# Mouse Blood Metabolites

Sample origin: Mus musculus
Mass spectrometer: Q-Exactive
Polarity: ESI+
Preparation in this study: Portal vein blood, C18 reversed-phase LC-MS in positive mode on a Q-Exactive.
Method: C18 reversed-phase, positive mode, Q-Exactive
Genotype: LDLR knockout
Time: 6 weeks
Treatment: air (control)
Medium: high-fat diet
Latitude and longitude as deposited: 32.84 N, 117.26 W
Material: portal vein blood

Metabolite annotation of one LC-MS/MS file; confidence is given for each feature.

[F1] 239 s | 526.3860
{"productMz": [86.096,104.107,105.110,184.073,526.387], "height": [100,999,59,163,127], "annotation": ["C5H12N+","C5H14NO+","","C5H15NO4P+","C26H57NO7P+ precursor"]}
Best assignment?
Ion formula C26H57NO7P+; adduct and structure open. Class: Glycerophospholipids. Confidence 1.00.

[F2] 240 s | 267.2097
{"productMz": [55.055,57.070,67.055,69.070,81.070,85.101,95.085,105.070,117.070,129.070,131.086,141.070,142.075,143.086,155.086,157.103,169.101,170.104,183.117,184.120,185.133,197.133,198.136,199.148,201.164,211.148,225.164,267.210], "height": [28,80,82,35,53,37,36,38,30,105,41,218,28,44,112,27,162,34,380,73,33,194,38,64,28,131,93,999], "annotation": ["C4H7+","C4H9+","C5H7+","C5H9+ (C15H18 lost)","C6H9+ (C14H18 lost)","C6H13+ (C14H14 lost)","C7H11+ (C13H16 lost)","C8H9+ (C12H18 lost)","C9H9+ (C11H18 lost)","C10H9+ (C10H18 lost)","C10H11+ (C10H16 lost)","C11H9+ (C9H18 lost)","","C11H11+ (C9H16 lost)","C12H11+ (C8H16 lost)","","C13H13+ (C7H14 lost)","","C14H15+ (C6H12 lost)","","C14H17+ (C6H10 lost)","C15H17+ (C5H10 lost)","","C15H19+ (C5H8 lost)","C15H21+ (C5H6 lost)","C16H19+ (C4H8 lost)","C17H21+ (C3H6 lost)","C20H27+ precursor"]}
Identity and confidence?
Ion formula C20H27+; adduct and structure open. Confidence 0.98.

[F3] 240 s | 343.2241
{"productMz": [81.070,105.033,163.075,184.074,264.268,325.213,326.217,343.224], "height": [18,27,44,103,54,452,122,999], "annotation": ["C6H9+","C7H5O+","C10H11O2+ (C10H21NaO lost)","","","C20H30NaO2+ (H2O lost)","","C20H32NaO3+ precursor"]}
Identity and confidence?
Ion formula C20H32NaO3+; adduct and structure open. Confidence 0.99.
